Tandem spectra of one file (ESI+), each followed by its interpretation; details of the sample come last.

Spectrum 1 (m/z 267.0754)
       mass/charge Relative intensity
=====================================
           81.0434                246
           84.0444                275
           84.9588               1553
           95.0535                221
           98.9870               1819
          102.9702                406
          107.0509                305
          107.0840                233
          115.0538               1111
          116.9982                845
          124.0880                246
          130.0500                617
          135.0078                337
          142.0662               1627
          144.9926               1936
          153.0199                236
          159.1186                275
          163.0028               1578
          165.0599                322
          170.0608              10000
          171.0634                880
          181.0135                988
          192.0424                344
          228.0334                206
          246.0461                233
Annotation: C13H12N2NaO3+; most likely C13H12N2O3 as [M+Na]+. No structure assigned. Likely class: Carboxylic acids and derivatives. Eluted at 203 s.
Fragment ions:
170.0608 = C11H8NO+ (C2H4NNaO2 lost)
142.0662 = C10H8N+
130.0500 = C5H8NO3+
115.0538 = C9H7+
Candidates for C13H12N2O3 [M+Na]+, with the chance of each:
Indolyl-3-acryloylglycine, O=C(O)CNC(=O)C=Cc1c[nH]c2ccccc12 (0.49)
2-[3-(1H-indol-2-yl)prop-2-enoylamino]acetic acid, O=C(O)CNC(=O)C=Cc1cc2ccccc2[nH]1 (0.18)
not listed (0.33)

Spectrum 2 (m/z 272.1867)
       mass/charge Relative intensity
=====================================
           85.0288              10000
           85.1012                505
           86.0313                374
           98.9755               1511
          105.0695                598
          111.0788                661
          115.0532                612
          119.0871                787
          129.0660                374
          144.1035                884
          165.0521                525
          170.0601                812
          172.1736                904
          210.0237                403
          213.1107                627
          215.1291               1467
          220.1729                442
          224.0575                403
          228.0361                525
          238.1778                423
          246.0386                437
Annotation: Ion formula C14H26NO4+; adduct and structure open. Eluted at 204 s.
Fragment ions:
215.1291 = C11H19O4+ (C3H7N lost)
105.0695 = C8H9+
85.1012 = C6H13+
85.0288 = C4H5O2+

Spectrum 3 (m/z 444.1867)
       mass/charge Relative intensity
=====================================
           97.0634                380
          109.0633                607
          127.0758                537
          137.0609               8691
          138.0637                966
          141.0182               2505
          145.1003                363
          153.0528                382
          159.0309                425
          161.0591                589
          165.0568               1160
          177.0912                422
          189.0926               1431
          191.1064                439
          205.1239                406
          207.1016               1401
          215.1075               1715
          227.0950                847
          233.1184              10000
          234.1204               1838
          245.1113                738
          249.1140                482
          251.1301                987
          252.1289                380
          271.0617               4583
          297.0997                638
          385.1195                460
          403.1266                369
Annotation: C20H30NO10+; most likely C20H26O10 as [M+NH4]+. No structure assigned. Likely class: Organooxygen compounds. Eluted at 210 s.
Fragment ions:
249.1140 = C14H17O4+
233.1184 = C14H17O3+
215.1075 = C14H15O2+
207.1016 = C12H15O3+
205.1239 = C13H17O2+
191.1064 = C12H15O2+
189.0926 = C12H13O2+
177.0912 = C11H13O2+
141.0182 = C6H5O4+
137.0609 = C8H9O2+
127.0758 = C7H11O2+
Candidates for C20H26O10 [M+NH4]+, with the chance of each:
delta-CEHC glucuronide, Cc1cc(OC2OC(C(=O)O)C(O)C(O)C2O)cc2c1OC(C)(CCC(=O)O)CC2 (0.13)
not listed (0.87)

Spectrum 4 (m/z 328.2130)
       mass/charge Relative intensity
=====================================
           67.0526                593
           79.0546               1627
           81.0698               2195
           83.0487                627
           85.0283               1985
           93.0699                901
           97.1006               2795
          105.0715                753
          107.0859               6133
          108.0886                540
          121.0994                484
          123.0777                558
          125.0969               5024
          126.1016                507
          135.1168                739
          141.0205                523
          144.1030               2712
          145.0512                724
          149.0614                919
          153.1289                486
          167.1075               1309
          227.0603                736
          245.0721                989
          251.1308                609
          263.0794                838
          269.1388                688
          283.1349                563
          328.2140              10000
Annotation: Ion formula C17H30NO5+; adduct and structure open. Eluted at 211 s.
Fragment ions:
328.2140 = C17H30NO5+ (precursor)
269.1388 = C14H21O5+ (C3H9N lost)
167.1075 = C10H15O2+
153.1289 = C10H17O+
144.1030 = C7H14NO2+
135.1168 = C10H15+
125.0969 = C8H13O+
107.0859 = C8H11+
97.1006 = C7H13+
93.0699 = C7H9+
85.0283 = C4H5O2+
83.0487 = C5H7O+
81.0698 = C6H9+
79.0546 = C6H7+

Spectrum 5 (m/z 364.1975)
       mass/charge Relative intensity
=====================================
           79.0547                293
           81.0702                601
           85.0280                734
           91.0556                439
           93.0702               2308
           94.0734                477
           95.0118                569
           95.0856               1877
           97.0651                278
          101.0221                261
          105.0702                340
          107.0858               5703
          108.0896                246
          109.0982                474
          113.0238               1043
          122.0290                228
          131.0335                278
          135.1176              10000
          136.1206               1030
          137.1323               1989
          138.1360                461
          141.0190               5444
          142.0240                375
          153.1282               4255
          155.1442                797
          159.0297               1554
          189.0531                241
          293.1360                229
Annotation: C16H30NO8+; most likely C16H26O8 as [M+NH4]+. No structure assigned. Likely class: Organooxygen compounds. Eluted at 215 s.
Fragment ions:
159.0297 = C6H7O5+
155.1442 = C10H19O+
153.1282 = C10H17O+
141.0190 = C6H5O4+
137.1323 = C10H17+
135.1176 = C10H15+
113.0238 = C5H5O3+
107.0858 = C8H11+
95.0856 = C7H11+
93.0702 = C7H9+
85.0280 = C4H5O2+
81.0702 = C6H9+

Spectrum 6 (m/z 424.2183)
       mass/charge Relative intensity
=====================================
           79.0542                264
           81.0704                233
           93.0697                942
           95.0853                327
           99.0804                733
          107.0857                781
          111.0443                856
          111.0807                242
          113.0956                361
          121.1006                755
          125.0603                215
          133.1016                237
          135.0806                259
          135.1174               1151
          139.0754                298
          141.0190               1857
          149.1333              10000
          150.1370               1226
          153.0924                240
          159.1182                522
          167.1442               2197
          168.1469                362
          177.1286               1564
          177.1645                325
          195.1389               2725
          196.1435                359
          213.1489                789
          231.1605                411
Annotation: C18H34NO10+; most likely C18H30O10 as [M+NH4]+. No structure assigned. Eluted at 216 s.
Fragment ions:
231.1605 = C12H23O4+
213.1489 = C12H21O3+
195.1389 = C12H19O2+
177.1286 = C12H17O+
167.1442 = C11H19O+
159.1182 = C12H15+
149.1333 = C11H17+
141.0190 = C6H5O4+
135.1174 = C10H15+
121.1006 = C9H13+
111.0443 = C6H7O2+
107.0857 = C8H11+
99.0804 = C6H11O+
93.0697 = C7H9+

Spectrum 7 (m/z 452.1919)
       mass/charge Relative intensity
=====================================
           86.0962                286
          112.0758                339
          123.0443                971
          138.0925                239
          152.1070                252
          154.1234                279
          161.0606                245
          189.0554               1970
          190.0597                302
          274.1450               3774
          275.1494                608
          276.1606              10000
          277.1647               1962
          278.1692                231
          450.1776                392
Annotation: Ion formula C22H30NO9+; adduct and structure open. Likely class: Organooxygen compounds. Eluted at 226 s.
Fragment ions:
276.1606 = C16H22NO3+
274.1450 = C16H20NO3+
189.0554 = C11H9O3+
123.0443 = C7H7O2+

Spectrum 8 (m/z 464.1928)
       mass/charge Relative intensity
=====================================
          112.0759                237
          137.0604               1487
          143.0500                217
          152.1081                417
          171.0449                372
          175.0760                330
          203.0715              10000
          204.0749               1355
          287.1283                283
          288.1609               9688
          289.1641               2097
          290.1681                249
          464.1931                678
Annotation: C23H30NO9+; most likely C23H29NO9 as [M+H]+. No structure assigned. Likely class: Organooxygen compounds. Eluted at 233 s.
Fragment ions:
464.1931 = C23H30NO9+ (precursor)
288.1609 = C17H22NO3+
203.0715 = C12H11O3+
152.1081 = C9H14NO+
137.0604 = C8H9O2+
Candidates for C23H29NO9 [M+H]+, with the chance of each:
COc1cc(C=CC=CC(=O)N2CCCCC2)ccc1OC1OC(C(=O)O)C(O)C(O)C1O (in silico) (0.21)
COc1ccc(C=CC=CC(=O)N2CCCCC2)cc1OC1OC(C(=O)O)C(O)C(O)C1O (in silico) (0.03)
not listed (0.76)

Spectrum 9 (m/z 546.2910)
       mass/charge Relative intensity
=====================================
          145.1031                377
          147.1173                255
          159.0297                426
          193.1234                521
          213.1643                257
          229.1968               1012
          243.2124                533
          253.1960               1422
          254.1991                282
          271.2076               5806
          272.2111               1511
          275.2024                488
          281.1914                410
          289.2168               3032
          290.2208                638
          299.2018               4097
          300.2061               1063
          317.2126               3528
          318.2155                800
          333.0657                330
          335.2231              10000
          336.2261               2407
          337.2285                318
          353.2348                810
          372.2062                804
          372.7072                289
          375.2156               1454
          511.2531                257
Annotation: C26H44NO11+; most likely C26H40O11 as [M+NH4]+. No structure assigned. Eluted at 233 s.
Fragment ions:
353.2348 = C20H33O5+
335.2231 = C20H31O4+
317.2126 = C20H29O3+
299.2018 = C20H27O2+
289.2168 = C19H29O2+
281.1914 = C20H25O+
275.2024 = C18H27O2+
271.2076 = C19H27O+
253.1960 = C19H25+
243.2124 = C18H27+
229.1968 = C17H25+
193.1234 = C12H17O2+
159.0297 = C6H7O5+

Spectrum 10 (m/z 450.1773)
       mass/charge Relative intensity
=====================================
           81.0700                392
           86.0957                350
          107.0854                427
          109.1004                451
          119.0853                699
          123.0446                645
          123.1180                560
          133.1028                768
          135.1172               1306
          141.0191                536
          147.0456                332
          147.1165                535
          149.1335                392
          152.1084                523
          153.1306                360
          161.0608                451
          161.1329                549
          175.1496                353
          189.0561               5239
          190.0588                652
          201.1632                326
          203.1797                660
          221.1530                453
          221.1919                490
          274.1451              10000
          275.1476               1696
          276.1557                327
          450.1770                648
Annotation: C22H28NO9+; most likely C22H27NO9 as [M+H]+. No structure assigned. Eluted at 234 s.
Fragment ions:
450.1770 = C22H28NO9+ (precursor)
274.1451 = C16H20NO3+
203.1797 = C15H23+
189.0561 = C11H9O3+
161.1329 = C12H17+
161.0608 = C10H9O2+
152.1084 = C9H14NO+
147.1165 = C11H15+
141.0191 = C6H5O4+
135.1172 = C10H15+
123.1180 = C9H15+
123.0446 = C7H7O2+
119.0853 = C9H11+
107.0854 = C8H11+
Candidates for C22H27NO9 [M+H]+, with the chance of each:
O=C(O)C1OC(Oc2cc(C=CC=CC(=O)N3CCCCC3)ccc2O)C(O)C(O)C1O (0.19)
O=C(O)C1OC(Oc2ccc(C=CC=CC(=O)N3CCCCC3)cc2O)C(O)C(O)C1O (in silico) (0.07)
not listed (0.74)

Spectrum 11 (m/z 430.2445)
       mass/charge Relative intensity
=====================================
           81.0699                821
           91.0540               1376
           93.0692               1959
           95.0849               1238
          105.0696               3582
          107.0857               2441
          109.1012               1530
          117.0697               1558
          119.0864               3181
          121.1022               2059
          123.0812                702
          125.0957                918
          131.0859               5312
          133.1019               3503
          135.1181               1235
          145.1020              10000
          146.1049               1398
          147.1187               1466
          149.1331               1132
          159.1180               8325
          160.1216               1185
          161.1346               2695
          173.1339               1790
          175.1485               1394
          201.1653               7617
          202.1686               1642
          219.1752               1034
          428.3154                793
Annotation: C21H36NO8+; most likely C21H32O8 as [M+NH4]+. No structure assigned. Eluted at 235 s.
Fragment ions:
219.1752 = C15H23O+
201.1653 = C15H21+
175.1485 = C13H19+
173.1339 = C13H17+
159.1180 = C12H15+
149.1331 = C11H17+
145.1020 = C11H13+
135.1181 = C10H15+
133.1019 = C10H13+
131.0859 = C10H11+
125.0957 = C8H13O+
123.0812 = C8H11O+
121.1022 = C9H13+
119.0864 = C9H11+
117.0697 = C9H9+
109.1012 = C8H13+
107.0857 = C8H11+
105.0696 = C8H9+
95.0849 = C7H11+
91.0540 = C7H7+
81.0699 = C6H9+

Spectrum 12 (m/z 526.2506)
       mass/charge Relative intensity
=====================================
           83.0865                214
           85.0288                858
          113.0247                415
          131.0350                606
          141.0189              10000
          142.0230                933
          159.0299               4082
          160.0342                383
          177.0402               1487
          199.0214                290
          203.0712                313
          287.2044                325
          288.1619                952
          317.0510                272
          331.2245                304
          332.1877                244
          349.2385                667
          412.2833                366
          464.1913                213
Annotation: C22H40NO13+; most likely C22H36O13 as [M+NH4]+. No structure assigned. Eluted at 236 s.
Fragment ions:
349.2385 = C21H33O4+
177.0402 = C6H9O6+
159.0299 = C6H7O5+
141.0189 = C6H5O4+
131.0350 = C5H7O4+
113.0247 = C5H5O3+
85.0288 = C4H5O2+

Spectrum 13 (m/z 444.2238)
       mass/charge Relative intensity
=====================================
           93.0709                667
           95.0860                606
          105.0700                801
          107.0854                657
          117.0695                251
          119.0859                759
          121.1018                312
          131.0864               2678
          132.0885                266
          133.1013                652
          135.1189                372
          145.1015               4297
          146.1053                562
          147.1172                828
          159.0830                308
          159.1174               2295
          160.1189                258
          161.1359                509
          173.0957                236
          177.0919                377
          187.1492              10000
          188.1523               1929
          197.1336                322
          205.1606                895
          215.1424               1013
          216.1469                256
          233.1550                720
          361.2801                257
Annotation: C21H34NO9+; most likely C21H30O9 as [M+NH4]+. No structure assigned. Eluted at 240 s.
Fragment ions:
233.1550 = C15H21O2+
187.1492 = C14H19+
159.1174 = C12H15+
147.1172 = C11H15+
145.1015 = C11H13+
133.1013 = C10H13+
131.0864 = C10H11+
119.0859 = C9H11+
107.0854 = C8H11+
105.0700 = C8H9+
95.0860 = C7H11+
93.0709 = C7H9+

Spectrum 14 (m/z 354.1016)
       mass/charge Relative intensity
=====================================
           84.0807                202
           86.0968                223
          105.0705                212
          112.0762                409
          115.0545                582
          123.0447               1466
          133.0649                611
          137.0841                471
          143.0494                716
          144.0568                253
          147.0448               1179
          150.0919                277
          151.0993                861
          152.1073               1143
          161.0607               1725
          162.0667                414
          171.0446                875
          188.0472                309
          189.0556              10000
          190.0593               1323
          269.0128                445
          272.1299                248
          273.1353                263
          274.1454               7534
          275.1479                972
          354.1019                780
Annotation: C16H20NO6S+; most likely C16H19NO6S as [M+H]+. No structure assigned. Eluted at 242 s.
Fragment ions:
354.1019 = C16H20NO6S+ (precursor)
274.1454 = C16H20NO3+ (SO3 lost)
269.0128 = C11H9O6S+ (C5H11N lost)
189.0556 = C11H9O3+
171.0446 = C11H7O2+
161.0607 = C10H9O2+
152.1073 = C9H14NO+
147.0448 = C9H7O2+
143.0494 = C10H7O+
133.0649 = C9H9O+
123.0447 = C7H7O2+
115.0545 = C9H7+
112.0762 = C6H10NO+
Candidates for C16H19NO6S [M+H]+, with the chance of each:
O=C(C=CC=Cc1ccc(O)c(OS(=O)(=O)O)c1)N1CCCCC1 (in silico) (0.08)
O=C(C=CC=Cc1ccc(OS(=O)(=O)O)c(O)c1)N1CCCCC1 (in silico) (0.07)
not listed (0.85)

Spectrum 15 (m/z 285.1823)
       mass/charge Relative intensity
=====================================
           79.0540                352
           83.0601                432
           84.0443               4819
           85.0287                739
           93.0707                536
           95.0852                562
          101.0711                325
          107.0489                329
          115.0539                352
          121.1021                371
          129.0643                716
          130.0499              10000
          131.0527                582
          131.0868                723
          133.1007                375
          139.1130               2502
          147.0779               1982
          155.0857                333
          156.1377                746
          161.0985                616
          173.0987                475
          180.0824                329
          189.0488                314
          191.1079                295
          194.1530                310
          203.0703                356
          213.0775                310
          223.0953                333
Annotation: Ion formula C14H25N2O4+; adduct and structure open. Likely class: Carboxylic acids and derivatives. Eluted at 243 s.
Fragment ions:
147.0779 = C5H11N2O3+
139.1130 = C9H15O+
131.0868 = C10H11+
130.0499 = C5H8NO3+
95.0852 = C7H11+
93.0707 = C7H9+
85.0287 = C4H5O2+
84.0443 = C4H6NO+
83.0601 = C4H7N2+

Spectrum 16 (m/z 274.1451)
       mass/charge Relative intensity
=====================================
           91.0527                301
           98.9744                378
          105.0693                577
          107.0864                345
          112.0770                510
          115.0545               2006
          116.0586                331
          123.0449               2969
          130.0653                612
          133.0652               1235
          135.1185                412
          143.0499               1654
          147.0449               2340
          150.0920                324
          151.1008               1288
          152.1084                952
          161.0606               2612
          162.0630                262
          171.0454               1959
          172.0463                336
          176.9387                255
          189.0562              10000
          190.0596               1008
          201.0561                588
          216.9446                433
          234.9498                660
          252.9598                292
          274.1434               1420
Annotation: Ion formula C16H20NO3+; adduct and structure open. Eluted at 243 s.
Fragment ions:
274.1434 = C16H20NO3+ (precursor)
201.0561 = C12H9O3+ (C4H11N lost)
189.0562 = C11H9O3+ (C5H11N lost)
171.0454 = C11H7O2+
161.0606 = C10H9O2+
152.1084 = C9H14NO+
147.0449 = C9H7O2+
143.0499 = C10H7O+
133.0652 = C9H9O+
130.0653 = C9H8N+
123.0449 = C7H7O2+
115.0545 = C9H7+
112.0770 = C6H10NO+
105.0693 = C8H9+

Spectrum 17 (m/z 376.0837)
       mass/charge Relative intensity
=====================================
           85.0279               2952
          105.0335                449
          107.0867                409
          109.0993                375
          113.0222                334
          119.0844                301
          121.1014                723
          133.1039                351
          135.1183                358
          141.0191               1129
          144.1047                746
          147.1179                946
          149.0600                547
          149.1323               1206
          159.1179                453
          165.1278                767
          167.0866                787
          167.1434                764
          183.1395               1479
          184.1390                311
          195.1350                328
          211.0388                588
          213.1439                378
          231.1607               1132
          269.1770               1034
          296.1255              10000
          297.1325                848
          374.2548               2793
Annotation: C16H19NNaO6S+; most likely C16H19NO6S as [M+Na]+. No structure assigned. Another ion of the same compound would help confirm this. Eluted at 244 s.
Fragment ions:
296.1255 = C16H19NNaO3+ (SO3 lost)
211.0388 = C13H7O3+
165.1278 = C11H17O+
159.1179 = C12H15+
149.1323 = C11H17+
149.0600 = C9H9O2+
147.1179 = C11H15+
141.0191 = C6H5O4+
121.1014 = C9H13+
107.0867 = C8H11+
105.0335 = C7H5O+
85.0279 = C4H5O2+

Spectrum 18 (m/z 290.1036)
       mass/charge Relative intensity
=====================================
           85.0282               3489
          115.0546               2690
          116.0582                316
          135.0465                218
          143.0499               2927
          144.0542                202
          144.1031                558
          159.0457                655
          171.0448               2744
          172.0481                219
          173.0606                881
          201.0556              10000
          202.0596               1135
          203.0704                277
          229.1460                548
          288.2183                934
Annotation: Ion formula C15H16NO5+; adduct and structure open. Likely class: Carboxylic acids and derivatives. Eluted at 248 s.
Fragment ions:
201.0556 = C12H9O3+ (C3H7NO2 lost)
173.0606 = C11H9O2+
171.0448 = C11H7O2+
143.0499 = C10H7O+
115.0546 = C9H7+
85.0282 = C4H5O2+

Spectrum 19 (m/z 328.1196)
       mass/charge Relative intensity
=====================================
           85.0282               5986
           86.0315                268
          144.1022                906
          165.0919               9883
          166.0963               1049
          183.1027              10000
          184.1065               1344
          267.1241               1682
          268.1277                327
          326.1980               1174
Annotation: Formula C18H17NO5 ([M+H]+), rings plus double bonds: 11. No structure assigned. Eluted at 253 s.
Fragment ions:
165.0919 = C10H13O2+
85.0282 = C4H5O2+

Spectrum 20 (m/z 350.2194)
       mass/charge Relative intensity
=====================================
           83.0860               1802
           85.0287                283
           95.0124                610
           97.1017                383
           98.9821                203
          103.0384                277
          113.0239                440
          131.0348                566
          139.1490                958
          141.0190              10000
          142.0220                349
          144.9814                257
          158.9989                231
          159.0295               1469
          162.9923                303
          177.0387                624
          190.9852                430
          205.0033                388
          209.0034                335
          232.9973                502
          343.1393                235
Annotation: C16H32NO7+; most likely C16H28O7 as [M+NH4]+. No structure assigned. Likely class: Organooxygen compounds. Eluted at 271 s.
Fragment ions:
159.0295 = C6H7O5+
141.0190 = C6H5O4+
139.1490 = C10H19+
131.0348 = C5H7O4+
113.0239 = C5H5O3+
95.0124 = C5H3O2+
83.0860 = C6H11+
Candidates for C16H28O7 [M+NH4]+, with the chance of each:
CC1CCC(C(C)C)C(OC2OC(C(=O)O)C(O)C(O)C2O)C1 (0.27)
not listed (0.73)

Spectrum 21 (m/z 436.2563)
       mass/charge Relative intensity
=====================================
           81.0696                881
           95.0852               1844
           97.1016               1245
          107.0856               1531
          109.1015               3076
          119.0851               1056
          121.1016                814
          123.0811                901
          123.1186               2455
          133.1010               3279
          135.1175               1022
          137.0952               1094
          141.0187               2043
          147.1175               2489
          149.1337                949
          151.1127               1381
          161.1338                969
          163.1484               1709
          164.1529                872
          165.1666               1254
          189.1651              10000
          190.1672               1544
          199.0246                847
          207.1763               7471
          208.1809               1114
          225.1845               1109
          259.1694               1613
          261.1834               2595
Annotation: C20H38NO9+; most likely C20H34O9 as [M+NH4]+. No structure assigned. Eluted at 287 s.
Fragment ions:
259.1694 = C17H23O2+
199.0246 = C8H7O6+
189.1651 = C14H21+
163.1484 = C12H19+
161.1338 = C12H17+
151.1127 = C10H15O+
149.1337 = C11H17+
147.1175 = C11H15+
141.0187 = C6H5O4+
135.1175 = C10H15+
133.1010 = C10H13+
123.0811 = C8H11O+
121.1016 = C9H13+
119.0851 = C9H11+
109.1015 = C8H13+
107.0856 = C8H11+
97.1016 = C7H13+
95.0852 = C7H11+
81.0696 = C6H9+

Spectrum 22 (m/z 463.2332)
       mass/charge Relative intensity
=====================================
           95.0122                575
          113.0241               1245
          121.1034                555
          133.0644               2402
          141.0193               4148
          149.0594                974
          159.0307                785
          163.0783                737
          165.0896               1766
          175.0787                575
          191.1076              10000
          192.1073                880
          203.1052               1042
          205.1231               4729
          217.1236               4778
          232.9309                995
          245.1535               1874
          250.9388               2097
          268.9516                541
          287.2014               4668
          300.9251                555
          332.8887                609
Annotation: Ion formula C25H35O8+; adduct and structure open. Eluted at 328 s.
Fragment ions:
287.2014 = C19H27O2+
245.1535 = C16H21O2+
217.1236 = C14H17O2+
205.1231 = C13H17O2+
191.1076 = C12H15O2+
149.0594 = C9H9O2+
141.0193 = C6H5O4+
133.0644 = C9H9O+
113.0241 = C5H5O3+
95.0122 = C5H3O2+

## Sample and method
Sample origin: Homo sapiens
Acquired on: impact
Run details: clinical group: type 1 diabetes; material: Urine; method: C18 RP-UHPLC, positive mode, Bruker Maxis Impact
Dataset: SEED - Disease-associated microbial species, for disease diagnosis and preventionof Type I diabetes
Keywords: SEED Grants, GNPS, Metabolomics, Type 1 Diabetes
